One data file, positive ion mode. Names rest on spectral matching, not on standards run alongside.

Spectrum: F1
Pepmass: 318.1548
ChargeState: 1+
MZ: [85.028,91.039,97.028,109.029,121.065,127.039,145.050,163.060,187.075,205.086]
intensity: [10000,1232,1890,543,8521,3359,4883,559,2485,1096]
ann: ["C4H5O2+","C3H7O3+","C5H5O2+","C6H5O2+","C8H9O+","C6H7O3+","C6H9O4+",null,"C12H11O2+","C12H13O3+"]
ID: Salidroside, C14H20O7, [M+NH4]+, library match (level 2). SMILES OCC1OC(OCCc2ccc(O)cc2)C(O)C(O)C1O Could also be 2-[4-(2-hydroxyethyl)phenoxy]-6-(hydroxymethyl)oxane-3,4,5-triol (OCCc1ccc(OC2OC(CO)C(O)C(O)C2O)cc1). Belongs to Organooxygen compounds. It comes off at 3.3 min.

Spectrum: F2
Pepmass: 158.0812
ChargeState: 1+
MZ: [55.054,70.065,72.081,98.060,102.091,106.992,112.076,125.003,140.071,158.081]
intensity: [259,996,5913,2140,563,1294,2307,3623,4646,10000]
ann: ["C4H7+","C4H8N+ (C3H4O3 lost)","C4H10N+ (C3H2O3 lost)","C5H8NO+ (C2H4O2 lost)","C5H12NO+ (C2O2 lost)",null,"C6H10NO+ (CH2O2 lost)",null,"C7H10NO2+ (H2O lost)","C7H12NO3+ precursor"]
ID: Ion formula C7H12NO3+; adduct and structure open. May be an in-source fragment. Confidence 0.98. It comes off at 3.3 min.

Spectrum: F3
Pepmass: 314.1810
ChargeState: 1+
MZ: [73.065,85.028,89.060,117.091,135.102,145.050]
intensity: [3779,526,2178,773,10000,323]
ann: ["C4H9O+","C4H5O2+","C4H9O2+","C6H13O2+","C6H15O3+",null]
ID: Ion C12H28NO8+, likely [M+NH4]+ of C12H24O8; structure open. Likely class: Organooxygen compounds. Confidence 1.00. It comes off at 2.9 min.
Structure candidates for C12H24O8 [M+NH4]+, most likely first: CCOCCOCCOC1OC(CO)C(O)C(O)C1O (in silico) (0.18) | other (0.82)

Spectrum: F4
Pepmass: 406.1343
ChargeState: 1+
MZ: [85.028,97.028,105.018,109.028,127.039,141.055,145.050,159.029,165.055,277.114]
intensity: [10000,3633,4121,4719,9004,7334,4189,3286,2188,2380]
ann: ["C4H5O2+","C5H5O2+","C3H5O4+","C6H5O2+","C6H7O3+","C7H9O3+","C6H9O4+","C6H7O5+","C9H9O3+",null]
ID: Ion C16H24NO11+, likely [M+NH4]+ of C16H20O11; structure open. Likely class: Organooxygen compounds. Confidence 0.98. It comes off at 3.4 min.
Structure candidates for C16H20O11 [M+NH4]+, most likely first: COc1cc(OC2OC(COC(=O)CC(=O)O)C(O)C(O)C2O)ccc1O (in silico) (0.13) | other (0.87)

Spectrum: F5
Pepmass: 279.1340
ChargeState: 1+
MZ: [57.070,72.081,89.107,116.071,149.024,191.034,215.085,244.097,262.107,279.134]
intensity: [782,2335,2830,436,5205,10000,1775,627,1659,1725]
ann: ["C4H9+","C4H10N+","C4H13N2+","C5H10NO2+","C8H5O3+","C10H7O4+ (C4H12N2 lost)",null,"C14H14NO3+ (H2O + NH3 lost)","C14H16NO4+ (NH3 lost)","C14H19N2O4+ precursor"]
ID: Ion C14H19N2O4+, likely [M+H]+ of C14H18N2O4; structure open. Likely class: Cinnamic acids and derivatives. Confidence 0.77. It comes off at 3.5 min.

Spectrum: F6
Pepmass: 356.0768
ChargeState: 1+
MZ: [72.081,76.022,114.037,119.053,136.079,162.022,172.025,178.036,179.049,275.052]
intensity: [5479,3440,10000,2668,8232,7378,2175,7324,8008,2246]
ann: ["C4H10N+","C2H6NS+","C5H8NS+","C5H11OS+","C5H14NOS+","C5H8NO3S+","C7H10NS2+","C6H12NOS2+","C5H11N2O3S+","C10H15N2O3S2+ (CH7NOS lost)"]
ID: Ion C11H22N3O4S3+, likely [M+H]+ of C11H21N3O4S3; structure open. Likely class: Carboxylic acids and derivatives. Confidence 0.99. It comes off at 2.8 min.
Structure candidates for C11H21N3O4S3 [M+H]+, most likely first: Sulforaphane-cysteine-glycine, C[S+]([O-])CCCCN=C(S)SCC(N)C(=O)NCC(=O)O (0.44) | other (0.56)

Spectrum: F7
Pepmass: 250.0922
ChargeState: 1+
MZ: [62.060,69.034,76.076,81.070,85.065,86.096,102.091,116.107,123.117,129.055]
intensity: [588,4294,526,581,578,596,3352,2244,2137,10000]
ann: [null,"C4H5O+",null,"C6H9+","C5H9O+",null,null,null,null,"C6H9O3+"]
ID: Ion formula C9H16NO7+; adduct and structure open. Confidence 0.94. It comes off at 3.5 min.

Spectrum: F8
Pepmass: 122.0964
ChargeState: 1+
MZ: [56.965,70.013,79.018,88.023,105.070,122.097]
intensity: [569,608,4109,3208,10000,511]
ann: [null,null,null,null,"C8H9+ (NH3 lost)","C8H12N+ precursor"]
ID: Ion formula C8H12N+; adduct and structure open. Likely class: Benzene and substituted derivatives. Confidence 1.00. It comes off at 2.7 min.

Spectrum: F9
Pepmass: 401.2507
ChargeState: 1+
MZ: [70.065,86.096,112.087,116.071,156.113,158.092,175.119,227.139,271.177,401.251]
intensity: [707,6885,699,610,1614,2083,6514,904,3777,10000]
ann: ["C4H8N+","C5H12N+","C5H10N3+","C5H10NO2+","C7H14N3O+","C6H12N3O2+","C6H15N4O2+","C11H19N2O3+","C12H23N4O3+","C17H33N6O5+ precursor"]
ID: Ion C17H33N6O5+, likely [M+H]+ of C17H32N6O5; structure open. Likely class: Polypeptides. Confidence 0.99. It comes off at 3.2 min.

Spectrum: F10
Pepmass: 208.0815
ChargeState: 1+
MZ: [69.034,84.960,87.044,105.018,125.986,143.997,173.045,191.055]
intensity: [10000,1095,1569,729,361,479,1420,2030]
ann: ["C4H5O+",null,"C4H7O2+","C3H5O4+",null,null,"C7H9O5+ (H2O + NH3 lost)","C7H11O6+ (NH3 lost)"]
ID: Ion formula C7H14NO6+; adduct and structure open. Likely class: Carboxylic acids and derivatives. Confidence 1.00. It comes off at 3.3 min.

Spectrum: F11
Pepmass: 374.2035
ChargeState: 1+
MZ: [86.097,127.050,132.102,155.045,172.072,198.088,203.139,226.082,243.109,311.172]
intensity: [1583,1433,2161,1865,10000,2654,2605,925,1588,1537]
ann: ["C5H12N+","C5H7N2O2+","C6H14NO2+","C6H7N2O3+","C6H10N3O3+","C8H12N3O3+","C9H19N2O3+","C9H12N3O4+","C9H15N4O4+","C14H23N4O4+ (CH5NO2 lost)"]
ID: Ion C15H28N5O6+, likely [M+H]+ of C15H27N5O6; structure open. Likely class: Polypeptides. Confidence 1.00. It comes off at 3.0 min.

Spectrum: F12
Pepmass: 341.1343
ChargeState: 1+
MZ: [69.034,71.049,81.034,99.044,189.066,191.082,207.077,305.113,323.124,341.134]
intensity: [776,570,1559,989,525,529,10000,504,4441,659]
ann: ["C4H5O+","C4H7O+","C5H5O+","C5H7O2+","C10H9N2O2+","C10H11N2O2+","C10H11N2O3+","C15H17N2O5+ (2 H2O lost)","C15H19N2O6+ (H2O lost)","C15H21N2O7+ precursor"]
ID: Ion C15H21N2O7+, likely [M+H]+ of C15H20N2O7; structure open. Confidence 0.97. It comes off at 3.0 min.

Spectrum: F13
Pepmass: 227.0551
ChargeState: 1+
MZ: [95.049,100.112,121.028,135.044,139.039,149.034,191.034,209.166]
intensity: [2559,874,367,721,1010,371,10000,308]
ann: ["C6H7O+",null,null,"C8H7O2+ (C2H4O4 lost)",null,null,"C10H7O4+ (2 H2O lost)",null]
ID: Formula C10H10O6, ion [M+H]+. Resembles Chorismic acid (C=C(OC1C=C(C(=O)O)C=CC1O)C(=O)O) but not peak for peak; possibly an isomer. (Organic acids and derivatives / Carboxylic acids and derivatives). It comes off at 3.3 min.

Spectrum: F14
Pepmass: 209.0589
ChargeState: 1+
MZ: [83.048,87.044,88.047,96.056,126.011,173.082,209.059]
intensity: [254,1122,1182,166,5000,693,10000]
ann: [null,null,null,null,"C6H5ClN+ (C3H5N3 lost)","C9H9N4+ (HCl lost)","C9H10ClN4+ precursor"]
ID: Level 4: C9H9ClN4 | [M+H]+. It comes off at 3.0 min.

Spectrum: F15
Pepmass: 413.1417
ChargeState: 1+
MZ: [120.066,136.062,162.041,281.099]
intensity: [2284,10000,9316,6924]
ann: ["C4H10NO3+ from *NC(C(=O)O)C(C)O","C5H6N5+ protonated adenine","C6H4N5O+","C10H13N6O4+ from *n1cnc2c(NC(=O)NC(C(=O)O)C(C)O)ncnc21"]
ID: N6-Threonylcarbamoyladenosine, C15H20N6O8, [M+H]+, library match (level 2). SMILES CC(O)C(NC(=O)Nc1ncnc2c1ncn2C1OC(CO)C(O)C1O)C(=O)O. It comes off at 3.5 min.

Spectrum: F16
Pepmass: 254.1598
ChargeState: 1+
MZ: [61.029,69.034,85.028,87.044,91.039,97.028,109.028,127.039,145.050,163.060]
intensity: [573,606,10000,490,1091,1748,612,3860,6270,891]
ann: ["C2H5O2+","C4H5O+","C4H5O2+","C4H7O2+","C3H7O3+","C5H5O2+","C6H5O2+","C6H7O3+",null,null]
ID: Ion C10H24NO6+, likely [M+NH4]+ of C10H20O6; structure open. Confidence 0.99. It comes off at 3.3 min.
Structure candidates for C10H20O6 [M+NH4]+, most likely first: Butyl-a-glucopyranoside, CCCCOC1OC(CO)C(O)C(O)C1O (0.29) | 2-butan-2-yloxy-6-(hydroxymethyl)oxane-3,4,5-triol, CCC(C)OC1OC(CO)C(O)C(O)C1O (0.09) | 2-(hydroxymethyl)-6-(2-methylpropoxy)oxane-3,4,5-triol, CC(C)COC1OC(CO)C(O)C(O)C1O (0.07) | n-butyl-beta-d-fructopyranoside, CCCCOC1(CO)OCC(O)C(O)C1O (0.03) | other (0.52)

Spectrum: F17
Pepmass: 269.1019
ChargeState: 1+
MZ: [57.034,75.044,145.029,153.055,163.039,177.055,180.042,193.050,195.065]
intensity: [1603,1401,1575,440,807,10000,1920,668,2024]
ann: ["C3H5O+","C3H7O2+","C9H5O2+","C8H9O3+","C9H7O3+","C10H9O3+ (C3H8O3 lost)","C9H8O4+•","C10H9O4+ (C3H8O2 lost)","C10H11O4+ (C3H6O2 lost)"]
ID: Ion C13H17O6+, likely [M+H]+ of C13H16O6; structure open. Confidence 0.98. It comes off at 3.5 min.
Structure candidates for C13H16O6 [M+H]+, most likely first: COc1cc(C=CC(=O)O)ccc1OCC(O)CO (0.14) | other (0.86)

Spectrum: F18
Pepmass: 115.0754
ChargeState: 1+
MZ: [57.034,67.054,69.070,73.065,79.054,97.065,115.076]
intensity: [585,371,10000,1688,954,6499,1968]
ann: ["C3H5O+ (C3H6O lost)",null,"C5H9+ (CH2O2 lost)","C4H9O+ (C2H2O lost)","C6H7+ (2 H2O lost)","C6H9O+ (H2O lost)","C6H11O2+ precursor"]
ID: Ion C6H11O2+, likely [M+H]+ of C6H10O2; structure open. Likely class: Lactones. Confidence 0.97. It comes off at 3.4 min.

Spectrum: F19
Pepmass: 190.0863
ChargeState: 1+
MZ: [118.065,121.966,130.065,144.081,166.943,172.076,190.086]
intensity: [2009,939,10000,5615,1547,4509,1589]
ann: ["C8H8N+ (C3H4O2 lost)",null,"C9H8N+ (C2H4O2 lost)","C10H10N+ (CH2O2 lost)",null,"C11H10NO+ (H2O lost)","C11H12NO2+ precursor"]
ID: Ion C11H12NO2+, likely [M+H]+ of C11H11NO2; structure open. Likely class: Indoles and derivatives. Confidence 0.90. It comes off at 3.4 min.
Structure candidates for C11H11NO2 [M+H]+, most likely first: 2-hydroxy-3-(1H-indol-3-yl)propanal, O=CC(O)Cc1c[nH]c2ccccc12 (0.25) | 2-hydroxy-3-(1H-indol-2-yl)propanal, O=CC(O)Cc1cc2ccccc2[nH]1 (0.05) | other (0.70)

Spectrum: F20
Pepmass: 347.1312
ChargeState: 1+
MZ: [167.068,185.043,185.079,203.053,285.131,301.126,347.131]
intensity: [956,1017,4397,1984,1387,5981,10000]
ann: ["C7H12NaO3+","C6H10NaO5+","C7H14NaO4+","C6H12NaO6+","C12H22NaO6+ (CH2O3 lost)","C12H22NaO7+ (CH2O2 lost)","C13H24NaO9+ precursor"]
ID: Ion C13H24NaO9+, likely [M+Na]+ of C13H24O9; structure open. Confidence 0.98. It comes off at 3.2 min.
Structure candidates for C13H24O9 [M+Na]+, most likely first: O=C(O)C(O)CCCCCOC1OC(CO)C(O)C(O)C1O (in silico) (0.11) | other (0.89)

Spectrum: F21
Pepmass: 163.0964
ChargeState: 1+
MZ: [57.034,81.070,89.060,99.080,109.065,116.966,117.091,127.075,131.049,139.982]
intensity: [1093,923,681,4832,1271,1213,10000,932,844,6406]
ann: ["C3H5O+","C6H9+ (CH6O4 lost)","C4H9O2+ (C3H6O2 lost)","C6H11O+ (CH2O2 + H2O lost)","C7H9O+ (3 H2O lost)",null,"C6H13O2+ (CH2O2 lost)","C7H11O2+ (2 H2O lost)",null,null]
ID: Ion C7H15O4+, likely [M+H]+ of C7H14O4; structure open. Confidence 0.94. It comes off at 3.2 min.
Structure candidates for C7H14O4 [M+H]+, most likely first: Trachelanthic acid, CC(C)C(O)(C(=O)O)C(C)O (0.21) | other (0.79)

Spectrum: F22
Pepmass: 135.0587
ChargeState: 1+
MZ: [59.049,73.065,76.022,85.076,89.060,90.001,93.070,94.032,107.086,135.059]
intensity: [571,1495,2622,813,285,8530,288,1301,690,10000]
ann: ["C3H7O+ (CH4N2S lost)","C4H9O+ (H2N2S lost)","C2H6NS+ (C2H5NO lost)","C4H9N2+ (H2OS lost)",null,"C2H4NOS+ (C2H7N lost)",null,"C2H8NOS+ (C2H3N lost)",null,"C4H11N2OS+ precursor"]
ID: Ion C4H11N2OS+, likely [M+H]+ of C4H10N2OS; structure open. Confidence 0.99. It comes off at 2.8 min.

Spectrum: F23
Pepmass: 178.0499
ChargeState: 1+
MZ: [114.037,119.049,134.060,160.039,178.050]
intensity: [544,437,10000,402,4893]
ann: [null,"C8H7O+ (CHNO2 lost)","C8H8NO+ (CO2 lost)","C9H6NO2+ (H2O lost)","C9H8NO3+ precursor"]
ID: Ion formula C9H8NO3+; adduct and structure open. Likely class: Indoles and derivatives. Confidence 1.00. It comes off at 2.8 min.

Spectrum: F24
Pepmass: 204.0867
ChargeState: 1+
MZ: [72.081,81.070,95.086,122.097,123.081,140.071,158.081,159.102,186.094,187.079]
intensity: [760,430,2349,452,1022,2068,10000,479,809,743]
ann: ["C4H10N+","C6H9+","C7H11+",null,null,"C7H10NO2+ (CH2O2 + H2O lost)","C7H12NO3+ (CH2O2 lost)",null,null,null]
ID: Ion formula C8H14NO5+; adduct and structure open. Likely class: Carboxylic acids and derivatives. Confidence 1.00. It comes off at 3.3 min.

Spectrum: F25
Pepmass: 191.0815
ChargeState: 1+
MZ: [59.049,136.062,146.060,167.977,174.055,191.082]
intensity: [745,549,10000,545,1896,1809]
ann: ["C3H7O+",null,"C9H8NO+ (CH3NO lost)",null,"C10H8NO2+ (NH3 lost)","C10H11N2O2+ precursor"]
ID: Ion formula C10H11N2O2+; adduct and structure open. Confidence 1.00. It comes off at 3.4 min.

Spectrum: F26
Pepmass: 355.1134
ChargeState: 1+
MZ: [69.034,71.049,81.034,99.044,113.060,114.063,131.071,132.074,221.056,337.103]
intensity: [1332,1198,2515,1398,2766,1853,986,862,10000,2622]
ann: ["C4H5O+","C4H7O+","C5H5O+","C5H7O2+","C6H9O2+",null,"C6H11O3+",null,"C10H9N2O4+","C15H17N2O7+ (H2O lost)"]
ID: Ion C15H19N2O8+, likely [M+H]+ of C15H18N2O8; structure open. Confidence 0.87. It comes off at 3.2 min.

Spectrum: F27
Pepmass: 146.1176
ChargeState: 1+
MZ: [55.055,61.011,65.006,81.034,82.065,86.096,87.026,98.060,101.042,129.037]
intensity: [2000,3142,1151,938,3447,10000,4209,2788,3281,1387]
ann: ["C4H7+ (C3H9NO2 lost)",null,null,null,"C5H8N+ (C2H8O2 lost)","C5H12N+ (C2H4O2 lost)",null,"C5H8NO+ (C2H8O lost)",null,null]
ID: Ion formula C7H16NO2+; adduct and structure open. Likely class: Carboxylic acids and derivatives. Confidence 1.00. It comes off at 3.0 min.

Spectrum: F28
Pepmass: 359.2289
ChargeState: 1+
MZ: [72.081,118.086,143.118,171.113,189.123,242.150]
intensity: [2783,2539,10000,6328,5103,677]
ann: ["C4H10N+","C5H12NO2+","C7H15N2O+","C8H15N2O2+","C8H17N2O3+","C11H20N3O3+"]
ID: Ion C16H31N4O5+, likely [M+H]+ of C16H30N4O5; structure open. Confidence 0.99. It comes off at 3.3 min.

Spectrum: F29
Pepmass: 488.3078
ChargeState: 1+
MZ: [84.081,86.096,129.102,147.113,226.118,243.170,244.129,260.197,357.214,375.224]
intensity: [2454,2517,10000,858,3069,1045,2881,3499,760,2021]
ann: ["C5H10N+","C5H12N+","C6H13N2O+","C6H15N2O2+","C10H16N3O3+","C12H23N2O3+","C10H18N3O4+","C12H26N3O3+","C16H29N4O5+","C16H31N4O6+"]
ID: Ion C22H42N5O7+, likely [M+H]+ of C22H41N5O7; structure open. Confidence 1.00. It comes off at 3.2 min.

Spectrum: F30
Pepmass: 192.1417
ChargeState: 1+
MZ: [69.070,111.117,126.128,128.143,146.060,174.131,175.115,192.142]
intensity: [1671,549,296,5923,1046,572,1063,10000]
ann: ["C5H9+","C8H15+ (CH7NOS lost)","C8H16N+ (CH6OS lost)","C8H18N+ (CH4OS lost)",null,"C9H20NS+ (H2O lost)","C9H19OS+ (NH3 lost)","C9H22NOS+ precursor"]
ID: Ion C9H22NOS+, likely [M+H]+ of C9H21NOS; structure open. Confidence 0.99. It comes off at 2.9 min.
Structure candidates for C9H21NOS [M+H]+, most likely first: 8-aminooctyl-methyl-oxidosulfanium, C[S+]([O-])CCCCCCCCN (0.48) | other (0.52)

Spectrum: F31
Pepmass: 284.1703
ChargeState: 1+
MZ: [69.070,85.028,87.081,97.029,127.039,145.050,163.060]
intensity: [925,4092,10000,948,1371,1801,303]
ann: ["C5H9+","C4H5O2+","C5H11O+","C5H5O2+","C6H7O3+","C6H9O4+",null]
ID: Ion C11H26NO7+, likely [M+NH4]+ of C11H22O7; structure open. Likely class: Fatty Acyls. Confidence 0.99. It comes off at 2.7 min.

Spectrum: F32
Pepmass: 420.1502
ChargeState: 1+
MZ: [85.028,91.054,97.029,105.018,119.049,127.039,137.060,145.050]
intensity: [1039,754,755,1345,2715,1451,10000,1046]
ann: ["C4H5O2+","C7H7+","C5H5O2+","C3H5O4+","C8H7O+","C6H7O3+","C8H9O2+","C6H9O4+"]
ID: Ion C17H26NO11+, likely [M+NH4]+ of C17H22O11; structure open. Confidence 0.99. It comes off at 3.1 min.

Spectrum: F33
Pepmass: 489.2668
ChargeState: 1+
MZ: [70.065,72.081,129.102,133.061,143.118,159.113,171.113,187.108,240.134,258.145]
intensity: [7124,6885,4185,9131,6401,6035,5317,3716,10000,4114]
ann: ["C4H8N+","C4H10N+","C6H13N2O+","C4H9N2O3+","C7H15N2O+","C7H15N2O2+","C8H15N2O2+","C8H15N2O3+","C11H18N3O3+","C11H20N3O4+"]
ID: Ion C20H37N6O8+, likely [M+H]+ of C20H36N6O8; structure open. Likely class: Carboxylic acids and derivatives. Confidence 0.99. It comes off at 3.3 min.

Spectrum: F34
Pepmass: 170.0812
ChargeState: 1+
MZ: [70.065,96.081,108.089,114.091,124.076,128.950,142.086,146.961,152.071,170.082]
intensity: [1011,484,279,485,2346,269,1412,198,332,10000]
ann: ["C4H8N+","C6H10N+ (C2H2O3 lost)",null,"C6H12NO+ (C2O2 lost)","C7H10NO+ (CH2O2 lost)",null,"C7H12NO2+ (CO lost)",null,"C8H10NO2+ (H2O lost)","C8H12NO3+ precursor"]
ID: Ion formula C8H12NO3+; adduct and structure open. Confidence 1.00. It comes off at 2.8 min.
Structure candidates for C8H11NO3 [M+H]+, most likely first: CC1OC(=O)C2CCCN2C1=O (0.13) | other (0.87)

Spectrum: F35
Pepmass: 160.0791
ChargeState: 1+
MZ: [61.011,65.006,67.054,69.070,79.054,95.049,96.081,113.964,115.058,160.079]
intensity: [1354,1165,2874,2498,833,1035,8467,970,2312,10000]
ann: ["C2H5S+ (C5H9NO lost)","CH5OS+ (C6H9N lost)","C5H7+ (C2H7NOS lost)","C5H9+ (C2H5NOS lost)","C6H7+ (CH7NOS lost)","C6H7O+ (CH7NS lost)","C6H10N+ (CH4OS lost)",null,"C6H11S+ (CH3NO lost)","C7H14NOS+ precursor"]
ID: Ion formula C7H14NOS+; adduct and structure open. Confidence 0.98. It comes off at 3.2 min.

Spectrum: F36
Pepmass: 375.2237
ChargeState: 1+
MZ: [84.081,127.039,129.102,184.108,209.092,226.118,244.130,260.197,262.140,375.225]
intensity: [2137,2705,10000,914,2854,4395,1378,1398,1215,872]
ann: ["C5H10N+","C6H7O3+","C6H13N2O+","C8H14N3O2+",null,"C10H16N3O3+","C10H18N3O4+","C12H26N3O3+","C10H20N3O5+","C16H31N4O6+ precursor"]
ID: Ion formula C16H31N4O6+; adduct and structure open. Likely class: Polypeptides. May be an in-source fragment. Confidence 0.99. It comes off at 3.2 min.

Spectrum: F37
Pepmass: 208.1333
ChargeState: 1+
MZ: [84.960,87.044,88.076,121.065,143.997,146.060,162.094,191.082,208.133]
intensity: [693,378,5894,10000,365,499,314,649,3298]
ann: [null,null,"C4H10NO+","C8H9O+ (C4H9NO lost)",null,"C9H8NO+ (C3H10O lost)",null,null,"C12H18NO2+ precursor"]
ID: Ion formula C12H18NO2+; adduct and structure open. Confidence 1.00. It comes off at 3.4 min.

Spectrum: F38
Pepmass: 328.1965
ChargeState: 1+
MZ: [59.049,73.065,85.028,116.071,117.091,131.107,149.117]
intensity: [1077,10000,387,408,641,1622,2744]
ann: ["C3H7O+","C4H9O+",null,null,"C6H13O2+","C7H15O2+","C7H17O3+"]
ID: Ion C13H30NO8+, likely [M+NH4]+ of C13H26O8; structure open. Confidence 0.99. It comes off at 3.4 min.

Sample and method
Organism or sample type: Arabidopsis thaliana
Mass spectrometer: Q Exactive
Genotype: wild type (Columbia)
Data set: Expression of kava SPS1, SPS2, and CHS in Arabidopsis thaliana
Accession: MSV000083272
